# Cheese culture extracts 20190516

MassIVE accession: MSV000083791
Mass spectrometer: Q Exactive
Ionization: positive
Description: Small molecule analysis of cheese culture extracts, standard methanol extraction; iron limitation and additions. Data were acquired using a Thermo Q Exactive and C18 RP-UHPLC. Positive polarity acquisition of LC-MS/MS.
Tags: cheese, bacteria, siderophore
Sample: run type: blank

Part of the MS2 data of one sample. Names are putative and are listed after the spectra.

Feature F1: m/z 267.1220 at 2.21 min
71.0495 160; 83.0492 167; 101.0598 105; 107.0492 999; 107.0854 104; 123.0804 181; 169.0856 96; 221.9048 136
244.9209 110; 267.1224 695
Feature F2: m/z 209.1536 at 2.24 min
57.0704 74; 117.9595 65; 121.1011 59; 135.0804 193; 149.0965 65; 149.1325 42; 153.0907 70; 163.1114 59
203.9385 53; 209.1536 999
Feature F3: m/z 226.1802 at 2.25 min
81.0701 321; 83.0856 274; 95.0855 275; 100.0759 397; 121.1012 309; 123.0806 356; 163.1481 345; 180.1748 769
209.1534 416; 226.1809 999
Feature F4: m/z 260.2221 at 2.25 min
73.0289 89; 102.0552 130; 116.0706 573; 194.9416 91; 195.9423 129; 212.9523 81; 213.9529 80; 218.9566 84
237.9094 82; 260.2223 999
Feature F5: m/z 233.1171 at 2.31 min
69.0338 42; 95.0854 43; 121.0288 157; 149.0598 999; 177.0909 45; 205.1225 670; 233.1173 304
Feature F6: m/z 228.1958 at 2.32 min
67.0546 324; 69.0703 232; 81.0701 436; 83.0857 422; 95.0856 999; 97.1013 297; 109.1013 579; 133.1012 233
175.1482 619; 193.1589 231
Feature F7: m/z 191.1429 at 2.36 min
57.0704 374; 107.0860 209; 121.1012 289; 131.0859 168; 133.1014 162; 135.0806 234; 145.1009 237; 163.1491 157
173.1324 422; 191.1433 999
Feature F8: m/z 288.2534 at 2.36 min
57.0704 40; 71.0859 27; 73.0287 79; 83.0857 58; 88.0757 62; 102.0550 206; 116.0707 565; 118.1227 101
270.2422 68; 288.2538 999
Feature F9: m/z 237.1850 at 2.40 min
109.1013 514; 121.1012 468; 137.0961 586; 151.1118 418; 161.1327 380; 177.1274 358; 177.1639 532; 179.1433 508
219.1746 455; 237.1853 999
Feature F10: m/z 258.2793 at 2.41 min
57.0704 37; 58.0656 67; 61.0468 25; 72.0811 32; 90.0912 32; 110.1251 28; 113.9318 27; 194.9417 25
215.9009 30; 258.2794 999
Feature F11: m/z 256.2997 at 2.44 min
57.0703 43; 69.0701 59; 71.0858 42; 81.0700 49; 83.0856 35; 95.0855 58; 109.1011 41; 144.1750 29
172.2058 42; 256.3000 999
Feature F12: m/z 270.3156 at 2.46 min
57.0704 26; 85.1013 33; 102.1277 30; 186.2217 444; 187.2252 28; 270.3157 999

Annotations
F1 (267.1220): Ion formula C14H19O5+; adduct and structure open. (p = 0.99).
Annotated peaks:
  71.0495: C4H7O+
  83.0492: C5H7O+
  101.0598: C5H9O2+
  107.0492: C7H7O+
  107.0854: C8H11+
  123.0804: C8H11O+
  169.0856: C9H13O3+ (C5H6O2 lost)
  267.1224: C14H19O5+ (precursor)
F2 (209.1536): Ion formula C13H21O2+; adduct and structure open. May be an in-source fragment of F3.
Annotated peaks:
  57.0704: C4H9+
  121.1011: C9H13+ (C4H8O2 lost)
  135.0804: C9H11O+ (C4H10O lost)
  149.0965: C10H13O+ (C3H8O lost)
  149.1325: C11H17+ (C2H4O2 lost)
  153.0907: C9H13O2+ (C4H8 lost)
  163.1114: C11H15O+ (C2H6O lost)
  209.1536: C13H21O2+ (precursor)
F3 (226.1802): Ion formula C13H24NO2+; adduct and structure open. (p = 1.00).
Annotated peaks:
  81.0701: C6H9+
  83.0856: C6H11+
  95.0855: C7H11+
  100.0759: C5H10NO+
  121.1012: C9H13+
  123.0806: C8H11O+
  163.1481: C12H19+ (CH5NO2 lost)
  180.1748: C12H22N+ (CH2O2 lost)
  209.1534: C13H21O2+ (NH3 lost)
  226.1809: C13H24NO2+ (precursor)
F4 (260.2221): Ion C14H30NO3+, likely [M+H]+ of C14H29NO3; structure open. (p = 0.91).
Annotated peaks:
  73.0289: C3H5O2+
  102.0552: C4H8NO2+
  116.0706: C5H10NO2+
  260.2223: C14H30NO3+ (precursor)
F5 (233.1171): Ion formula C14H17O3+; adduct and structure open. Likely class: Organooxygen compounds. (p = 1.00).
Annotated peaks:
  69.0338: C4H5O+
  95.0854: C7H11+
  121.0288: C7H5O2+
  149.0598: C9H9O2+ (C5H8O lost)
  177.0909: C11H13O2+ (C3H4O lost)
  205.1225: C13H17O2+ (CO lost)
  233.1173: C14H17O3+ (precursor)
F6 (228.1958): Ion formula C13H26NO2+; adduct and structure open. Likely class: Fatty Acyls.
Annotated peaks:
  67.0546: C5H7+
  69.0703: C5H9+
  81.0701: C6H9+
  83.0857: C6H11+
  95.0856: C7H11+
  97.1013: C7H13+
  109.1013: C8H13+
  133.1012: C10H13+ (C3H13NO2 lost)
  175.1482: C13H19+ (2 H2O + NH3 lost)
  193.1589: C13H21O+ (H2O + NH3 lost)
F7 (191.1429): Ion formula C13H19O+; adduct and structure open.
Annotated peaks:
  57.0704: C4H9+
  107.0860: C8H11+ (C5H8O lost)
  121.1012: C9H13+ (C4H6O lost)
  131.0859: C10H11+ (C3H8O lost)
  133.1014: C10H13+ (C3H6O lost)
  135.0806: C9H11O+ (C4H8 lost)
  145.1009: C11H13+ (C2H6O lost)
  163.1491: C12H19+ (CO lost)
  173.1324: C13H17+ (H2O lost)
  191.1433: C13H19O+ (precursor)
F8 (288.2534): Ion C16H34NO3+, likely [M+H]+ of C16H33NO3; structure open. (p = 0.75).
Annotated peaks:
  57.0704: C4H9+
  71.0859: C5H11+
  73.0287: C3H5O2+
  83.0857: C6H11+
  88.0757: C4H10NO+
  102.0550: C4H8NO2+
  116.0707: C5H10NO2+
  118.1227: C6H16NO+
  270.2422: C16H32NO2+ (H2O lost)
  288.2538: C16H34NO3+ (precursor)
F9 (237.1850): Ion formula C15H25O2+; adduct and structure open.
Annotated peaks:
  109.1013: C8H13+
  121.1012: C9H13+
  137.0961: C9H13O+
  151.1118: C10H15O+ (C5H10O lost)
  161.1327: C12H17+ (C3H8O2 lost)
  177.1274: C12H17O+ (C3H8O lost)
  177.1639: C13H21+ (C2H4O2 lost)
  179.1433: C12H19O+ (C3H6O lost)
  219.1746: C15H23O+ (H2O lost)
  237.1853: C15H25O2+ (precursor)
F10 (258.2793): Ion formula C16H36NO+; adduct and structure open.
Annotated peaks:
  57.0704: C4H9+
  58.0656: C3H8N+
  72.0811: C4H10N+
  90.0912: C4H12NO+
  258.2794: C16H36NO+ (precursor)
F11 (256.2997): Ion formula C17H38N+; adduct and structure open. (p = 1.00).
Annotated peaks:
  57.0703: C4H9+
  69.0701: C5H9+
  71.0858: C5H11+
  83.0856: C6H11+
  172.2058: C11H26N+ (C6H12 lost)
  256.3000: C17H38N+ (precursor)
F12 (270.3156): Ion formula C18H40N+; adduct and structure open. Likely class: Organonitrogen compounds. (p = 1.00).
Annotated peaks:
  57.0704: C4H9+
  85.1013: C6H13+
  102.1277: C6H16N+
  186.2217: C12H28N+ (C6H12 lost)
  270.3157: C18H40N+ (precursor)
